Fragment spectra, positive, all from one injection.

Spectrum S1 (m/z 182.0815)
strong (>30%): 91.054 [C7H7+ benzyl/tropylium] 95.049 [C6H7O+ (*c1ccc(O)cc1)] 119.049 [C8H7O+ loss of CH5NO2] 123.045 [C7H7O2+ loss of C2H5NO] 136.076 [C8H10NO+ tyrosine immonium] 148.038
medium (5-30%): 92.057 107.050 [C7H7O+ hydroxybenzyl] 118.067 147.044 [C9H7O2+ loss of H2O + NH3]
ID: [M+H]+, C9H11NO3, NC(Cc1ccc(O)cc1)C(=O)O, Tyrosine [level 2]. It comes off at 0.4 min.

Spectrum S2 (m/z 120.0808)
strong (>30%): 91.055 [C7H7+ loss of CH3N] 103.054 [C8H7+ loss of NH3] 105.045
medium (5-30%): 77.039 [C6H5+ loss of C2H5N] 95.050 102.046 104.057 106.046 118.065 120.080 [C8H10N+ (precursor)]
ID: Composition C8H10N+; not identified further. May be an in-source fragment. It comes off at 0.5 min.

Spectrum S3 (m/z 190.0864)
strong (>30%): 172.076 [C11H10NO+ loss of H2O]
medium (5-30%): 117.070 [C9H9+ loss of C2H3NO2] 128.059 130.029 145.064 [C10H9O+ loss of CH3NO] 154.066 [C11H8N+ loss of 2 H2O] 155.059 170.059 173.080
weak (<5%): 129.068
ID: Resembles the [M+H]+ spectrum of Butylidenephthalide (CCCC=C1OC(=O)c2ccccc21, m/z 189.0910); the precursor differs by +N -CH. So [M+H]+ of C11H11NO2. Treat the relationship as a lead only. It comes off at 0.6 min.

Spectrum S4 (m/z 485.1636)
strong (>30%): 485.163 [C20H30NaO12+ (precursor)]
medium (5-30%): 323.109 [C14H20NaO7+]
weak (<5%): 121.063 [C6H10NaO+] 127.039 [C6H7O3+] 179.046 219.022 251.068 279.037 324.112 357.084
ID: C20H30NaO12+; most likely C20H30O12 as [M+Na]+. No structure assigned. It comes off at 0.7 min.

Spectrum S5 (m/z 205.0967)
strong (>30%): 118.065 [C8H8N+ (*c1c[nH]c2ccccc12)] 143.073 [C10H9N+•] 144.081 [C10H10N+ loss of CH3NO2] 146.060 [C9H8NO+ loss of C2H5NO]
medium (5-30%): 115.054 [C9H7+ loss of C2H6N2O2] 130.065 [C9H8N+ indolylmethyl (quinolinium)] 132.081 [C9H10N+ (*Cc1c[nH]c2ccccc12)] 142.065 [C10H8N+ loss of CH5NO2] 170.060 [C11H8NO+ loss of H2O + NH3] 188.071 [C11H10NO2+ loss of NH3]
ID: Level 2: Tryptophan | C11H12N2O2 | [M+H]+ | c1cccc2c(CC(N)C(=O)O)c[nH]c12 A positional isomer or stereoisomer could give the same spectrum. It comes off at 0.9 min.

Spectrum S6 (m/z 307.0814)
strong (>30%): 139.039 [C7H7O3+]
medium (5-30%): 163.039 [C9H7O3+] 177.056 195.066 [C10H11O4+]
weak (<5%): 135.042 139.010 153.054 [C8H9O3+] 159.042 181.049 [C9H9O4+ (*C1Oc2cc(O)cc(O)c2CC1O)] 223.060 [C11H11O5+ loss of C4H4O2]
ID: [M+H]+ of Epigallocatechin (C15H14O7); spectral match. c1c(O)cc2c(c1O)CC(O)C(c1cc(O)c(O)c(O)c1)O2. It comes off at 1.5 min.

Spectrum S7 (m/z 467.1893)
strong (>30%): 305.135 [C15H22NaO5+] 467.188 [C21H32NaO10+ (precursor)]
medium (5-30%): 287.123 306.139
weak (<5%): 288.131 307.144
ID: C21H32NaO10+; most likely C21H32O10 as [M+Na]+. No structure assigned. It comes off at 1.6 min.

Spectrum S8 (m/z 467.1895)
strong (>30%): 305.136 [C15H22NaO5+] 467.189 [C21H32NaO10+ (precursor)]
medium (5-30%): 287.125 [C15H20NaO4+] 306.140
weak (<5%): 185.040 307.139
ID: C21H32NaO10+; most likely C21H32O10 as [M+Na]+. No structure assigned. It comes off at 1.6 min.

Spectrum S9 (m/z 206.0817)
strong (>30%): 115.054 [C9H7+ loss of C2H5NO3] 142.066 [C10H8N+ loss of CH2O2 + H2O] 170.061 [C11H8NO+ loss of 2 H2O] 188.071 [C11H10NO2+ loss of H2O]
medium (5-30%): 116.054 131.048 [C9H7O+ loss of C2H5NO2] 143.051 161.058 171.062 189.076
ID: Composition C11H12NO3+; not identified further. It comes off at 2.4 min.

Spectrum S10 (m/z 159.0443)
strong (>30%): 103.054 [C8H7+ loss of C2O2] 105.044 131.050 [C9H7O+ loss of CO]
medium (5-30%): 77.039 [C6H5+ loss of C4H2O2] 95.049 102.046 104.059 159.044 [C10H7O2+ (precursor)]
weak (<5%): 121.022 132.049
ID: Composition C10H7O2+; not identified further. May be an in-source fragment. It comes off at 2.8 min.

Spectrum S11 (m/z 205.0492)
strong (>30%): 103.055 [C8H7+] 131.049 [C9H7O+ loss of C2H2O3] 159.044 [C10H7O2+ loss of CH2O2]
medium (5-30%): 132.051 160.049
weak (<5%): 104.060 105.044
ID: C11H9O4+; most likely C11H8O4 as [M+H]+. No structure assigned. It comes off at 2.8 min.
Chance of each structure for C11H8O4 [M+H]+: 2-(2-oxochromen-8-yl)acetic acid, O=C(O)Cc1cccc2ccc(=O)oc12 (35%); 2-(1-oxoisochromen-3-yl)acetic acid, O=C(O)Cc1cc2ccccc2c(=O)o1 (4%); Spirodilactone, O=C1CCC2(O1)OC(=O)c1ccccc12 (3%); other (58%)

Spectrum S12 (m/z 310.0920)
strong (>30%): 145.028 [C9H5O2+] 177.055 [C10H9O3+]
medium (5-30%): 89.039 [C7H5+] 117.033 [C8H5O+] 146.030 149.059 [C9H9O2+] 178.059
weak (<5%): 135.042 251.086
ID: Composition C14H16NO7+; not identified further. It comes off at 3.1 min.

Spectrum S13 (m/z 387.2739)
strong (>30%): 205.131 [C10H18N2NaO+]
medium (5-30%): 178.121 [C9H17NNaO+] 206.133
ID: Composition C20H36N4NaO2+; not identified further. It comes off at 4.1 min.

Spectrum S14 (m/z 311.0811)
strong (>30%): 108.045 [C6H6NO+] 156.012 [C6H6NO2S+] 156.077 [C6H10N3O2+]
medium (5-30%): 92.050 [C6H6N+] 154.061 [C6H8N3O2+] 155.069 173.058 218.023 [C6H8N3O4S+ loss of C6H7N] 245.103 [C12H13N4O2+ loss of H2O2S] 311.081 [C12H15N4O4S+ (precursor)]
ID: Composition C12H15N4O4S+; not identified further. Likely class: Benzene and substituted derivatives. It comes off at 4.4 min.

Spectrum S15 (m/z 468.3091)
strong (>30%): 184.073 [C5H15NO4P+]
medium (5-30%): 86.097 [C5H12N+] 104.107 [C5H14NO+] 125.000 [C2H6O4P+] 185.077 285.244 [C17H33O3+] 468.309 [C22H47NO7P+ (precursor)]
weak (<5%): 258.109 450.297
ID: Lipid: LPC 14:0 (C22H46NO7P, [M+H]+). The spectrum gives chain length, not branching or attachment site. It comes off at 6.4 min.

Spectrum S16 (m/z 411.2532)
strong (>30%): 213.055 [C13H9O3+] 227.070 [C14H11O3+] 229.049 [C13H9O4+] 231.065 [C13H11O4+] 243.065 [C14H11O4+] 245.081 [C14H13O4+] 411.254 [C26H35O4+ (precursor)]
medium (5-30%): 230.055 257.081 [C15H13O4+] 311.259
ID: C26H35O4+; most likely C26H34O4 as [M+H]+. No structure assigned. It comes off at 6.8 min.
Chance of each structure for C26H34O4 [M+H]+: Oc1cc(O)c2c(c1)CCCCCCCCCC=CCCCc1cc(O)c-2c(O)c1 (20%); Oc1cc(O)c2c(c1)CCCCCC=CCCCCCCCc1cc(O)c-2cc1O (12%); other (68%)

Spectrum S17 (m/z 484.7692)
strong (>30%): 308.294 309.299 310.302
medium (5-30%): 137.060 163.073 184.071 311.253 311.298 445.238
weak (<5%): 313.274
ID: No annotation. It comes off at 6.8 min.

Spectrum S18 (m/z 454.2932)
strong (>30%): 313.274 [C19H37O3+]
medium (5-30%): 282.279 [C18H36NO+] 314.277
weak (<5%): 155.011 239.237 283.283 315.280
ID: LPE 16:0, C21H44NO7P, [M+H]+; lysophosphatidylethanolamine by its class-specific fragments. The spectrum gives chain length, not branching or attachment site. It comes off at 7.0 min.

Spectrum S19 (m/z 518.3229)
strong (>30%): 104.107 [C5H14NO+] 459.248 [C21H41NaO7P+ loss of C3H9N]
medium (5-30%): 146.982 [C2H5NaO4P+] 184.073 313.274 [C19H37O3+] 460.251 478.327 518.321
weak (<5%): 314.277 461.253
ID: Tentative: LPC 16:0 (C24H50NO7P, [M+Na]+). Branching and the place of the chain on the backbone are not determined. It comes off at 7.0 min.

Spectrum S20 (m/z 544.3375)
strong (>30%): 146.981 [C2H5NaO4P+] 339.289 [C21H39O3+] 485.264 [C23H43NaO7P+ loss of C3H9N]
medium (5-30%): 86.097 [C5H12N+] 104.107 [C5H14NO+] 164.992 [C2H7NaO5P+] 240.099 340.293 486.268 544.336
ID: C26H52NNaO7P+; most likely C26H52NO7P as [M+Na]+. No structure assigned. It comes off at 7.1 min.

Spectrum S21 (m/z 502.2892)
strong (>30%): 339.289 [C21H39O3+] 459.249 [C21H41NaO7P+ loss of C2H5N]
medium (5-30%): 195.002 [C3H9NaO6P+] 340.291 441.235 460.250 461.263 475.215 502.286 [C23H46NNaO7P+ (precursor)]
weak (<5%): 164.006
ID: Lipid LPE 18:1 (C23H46NO7P, [M+Na]+), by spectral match. Double-bond position and branching are not determined. It comes off at 7.2 min.

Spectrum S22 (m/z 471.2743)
strong (>30%): 137.060 [C8H9O2+] 153.018 [C7H5O4+]
medium (5-30%): 127.039 [C6H7O3+] 138.063 139.038 [C7H7O3+] 154.022 163.076 [C10H11O2+] 177.092 [C11H13O2+] 345.243 [C22H33O3+] 346.247
ID: C28H39O6+; most likely C28H38O6 as [M+H]+. No structure assigned. Likely class: Organooxygen compounds. It comes off at 7.3 min.

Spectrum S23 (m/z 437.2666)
strong (>30%): 339.289 [C21H39O3+ loss of H3PO4]
medium (5-30%): 98.984 [H4O4P+] 121.101 [C9H13+] 135.116 [C10H15+] 155.011 [C3H8O5P+] 265.253 [C18H33O+] 340.292
weak (<5%): 95.086 [C7H11+] 97.101 [C7H13+] 173.021 [C3H10O6P+]
ID: Tentative: LPA 18:1 (C21H41O7P, [M+H]+). It comes off at 7.5 min.

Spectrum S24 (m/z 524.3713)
strong (>30%): 184.073 [C5H15NO4P+]
medium (5-30%): 104.107 [C5H14NO+] 124.999 [C2H6O4P+] 185.077 524.372 [C26H55NO7P+ (precursor)]
weak (<5%): 86.097 258.111 341.305 [C21H41O3+] 506.361 [C26H53NO6P+ loss of H2O]
ID: Lipid: LPC 18:0 (C26H54NO7P, [M+H]+). The spectrum gives chain length, not branching or attachment site. It comes off at 7.7 min.

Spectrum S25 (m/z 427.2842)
strong (>30%): 123.044 [C7H7O2+] 137.059 [C8H9O2+] 245.083
medium (5-30%): 149.059 [C9H9O2+] 163.074 227.070 [C14H11O3+] 241.086 [C15H13O3+] 257.080 [C15H13O4+] 425.271 427.279 [C27H39O4+ (precursor)]
ID: C27H39O4+; most likely C27H38O4 as [M+H]+. No structure assigned. It comes off at 7.7 min.
Chance of each structure for C27H38O4 [M+H]+: Cc1c(O)cc(CCCCCCCC=CCCCCCc2cc(O)cc(O)c2)cc1O (11%); COc1cc(O)cc(CCCCCCCCCC=CCCCc2cc(O)cc(O)c2)c1 (in silico) (3%); other (86%)

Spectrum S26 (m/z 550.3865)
strong (>30%): 184.073 [C5H15NO4P+] 550.386 [C28H57NO7P+ (precursor)]
medium (5-30%): 104.107 [C5H14NO+] 185.077 532.376 [C28H55NO6P+ loss of H2O]
weak (<5%): 86.097 125.000 [C2H6O4P+] 258.110 367.321 533.380
ID: [M+H]+ of LPC 20:1, C28H56NO7P (rule-based lipid annotation). Double-bond position and branching are not determined. It comes off at 7.8 min.

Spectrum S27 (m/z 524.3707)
strong (>30%): 184.073 [C5H15NO4P+]
medium (5-30%): 104.107 [C5H14NO+] 125.000 [C2H6O4P+] 185.077 522.353 524.371 [C26H55NO7P+ (precursor)]
weak (<5%): 258.108 339.289 341.303 497.252
ID: Level 3: LPC 18:0 | C26H54NO7P | [M+H]+. It comes off at 7.8 min.

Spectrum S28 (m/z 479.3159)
strong (>30%): 423.253 [C27H35O4+ loss of C4H8] 424.257
medium (5-30%): 227.070 [C14H11O3+] 241.086 [C15H13O3+] 243.065 [C14H11O4+] 244.071 245.081 [C14H13O4+] 257.081 [C15H13O4+] 259.096 [C15H15O4+] 479.316 [C31H43O4+ (precursor)]
ID: Composition C31H43O4+; not identified further. It comes off at 7.9 min.

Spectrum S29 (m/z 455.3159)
strong (>30%): 137.060 [C8H9O2+] 151.075 [C9H11O2+]
medium (5-30%): 138.063 152.079 455.315 [C29H43O4+ (precursor)]
weak (<5%): 139.074 163.075 177.090
ID: Composition C29H43O4+; not identified further. Likely class: Phenols. It comes off at 8.0 min.

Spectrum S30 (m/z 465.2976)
strong (>30%): 155.010 [C3H8O5P+] 183.042 [C5H12O5P+] 339.290 [C21H39O3+]
medium (5-30%): 98.984 [H4O4P+] 127.015 [C2H8O4P+] 201.052 [C5H14O6P+] 340.293
weak (<5%): 83.085 [C6H11+] 95.086 [C7H11+] 135.117 [C10H15+]
ID: C23H46O7P+; most likely C23H45O7P as [M+H]+. No structure assigned. It comes off at 8.1 min.
Chance of each structure for C23H45O7P [M+H]+: CCCCCCCCC=CCCCCCCCC(=O)OCC(O)COP(=O)(O)OCC (48%); CCCCCCCCC=CCCCCCCCC(=O)OCC(O)COP(=O)(OC)OC (19%); other (33%)

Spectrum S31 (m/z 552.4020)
strong (>30%): 184.073 [C5H15NO4P+] 552.403 [C28H59NO7P+ (precursor)]
medium (5-30%): 104.107 [C5H14NO+] 125.000 [C2H6O4P+] 185.077 534.391 [C28H57NO6P+ loss of H2O]
weak (<5%): 86.096 258.111 [C8H21NO6P+] 369.336 [C23H45O3+] 535.394
ID: [M+H]+ of LPC 20:0, C28H58NO7P (rule-based lipid annotation). The spectrum gives chain length, not branching or attachment site. It comes off at 8.3 min.

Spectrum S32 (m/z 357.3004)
strong (>30%): 83.085 [C6H11+] 95.086 [C7H11+] 107.085 [C8H11+] 109.102 [C8H13+] 121.101 [C9H13+] 135.115 149.132 [C11H17+] 247.242 [C18H31+] 265.254 339.288 [C21H39O3+ loss of H2O]
ID: [M+H]+ of MG 18:1, C21H40O4; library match, given at the level the spectrum supports. It comes off at 8.5 min.

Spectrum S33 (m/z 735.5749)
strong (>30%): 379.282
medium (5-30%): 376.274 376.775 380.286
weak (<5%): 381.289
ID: Composition C42H80NaO8+; not identified further. It comes off at 8.6 min.

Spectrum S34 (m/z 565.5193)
strong (>30%): 247.242 [C18H31+] 265.253 [C18H33O+]
medium (5-30%): 109.101 [C8H13+] 121.101 [C9H13+] 135.118 139.111 [C9H15O+] 149.133 [C11H17+] 163.149 [C12H19+] 266.254 283.265
ID: Composition C36H69O4+; not identified further. It comes off at 9.1 min.

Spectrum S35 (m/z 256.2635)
strong (>30%): 256.263 [C16H34NO+ (precursor)]
medium (5-30%): 83.085 [C6H11+] 84.080 [C5H10N+] 98.096 [C6H12N+] 238.253 [C16H32N+ loss of H2O]
weak (<5%): 70.066 81.070 [C6H9+] 97.101 [C7H13+] 210.218 239.249
ID: C16H34NO+; most likely C16H33NO as [M+H]+. No structure assigned. It comes off at 9.2 min.

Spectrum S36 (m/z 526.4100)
strong (>30%): 124.112 [C8H14N+] 244.154 [C12H22NO4+] 339.289 [C21H39O3+]
medium (5-30%): 97.101 [C7H13+] 107.086 [C8H11+] 152.107 [C9H14NO+] 170.117 [C9H16NO2+] 226.143 [C12H20NO3+] 245.158 340.295
ID: C30H56NO6+; most likely C30H55NO6 as [M+H]+. No structure assigned. It comes off at 9.4 min.

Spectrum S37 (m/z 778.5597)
strong (>30%): 184.073 [C5H15NO4P+] 339.290 [C21H39O3+] 637.541 [C39H73O6+] 638.544
medium (5-30%): 299.256 355.284 [C21H39O4+] 619.533 620.533 639.549 778.553 [C41H81NO10P+ (precursor)]
ID: Composition C41H81NO10P+; not identified further. It comes off at 9.4 min.

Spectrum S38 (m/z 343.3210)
strong (>30%): 83.086 [C6H11+] 93.070 [C7H9+] 95.086 [C7H11+] 97.101 [C7H13+] 107.086 [C8H11+] 109.102 [C8H13+] 121.100 [C9H13+] 135.116 [C10H15+] 149.132 [C11H17+] 275.272 [C20H35+ loss of CH8O3]
ID: C21H43O3+; most likely C21H42O3 as [M+H]+. No structure assigned. It comes off at 9.6 min.
Chance of each structure for C21H42O3 [M+H]+: Methyl 20-hydroxyeicosanoate, COC(=O)CCCCCCCCCCCCCCCCCCCO (29%); methyl 11-hydroxyicosanoate, CCCCCCCCCC(O)CCCCCCCCCC(=O)OC (5%); methyl 12-hydroxyicosanoate, CCCCCCCCC(O)CCCCCCCCCCC(=O)OC (4%); methyl 13-hydroxyicosanoate, CCCCCCCC(O)CCCCCCCCCCCC(=O)OC (3%); methyl 14-hydroxyicosanoate, CCCCCCC(O)CCCCCCCCCCCCC(=O)OC (3%); other (56%)

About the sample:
Source given for the study: food metagenome
Mass spectrometer: maXis
This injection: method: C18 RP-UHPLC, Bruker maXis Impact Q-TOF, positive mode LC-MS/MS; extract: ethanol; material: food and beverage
Data set: Global Foodomics dataset 3500
Tags: food
MassIVE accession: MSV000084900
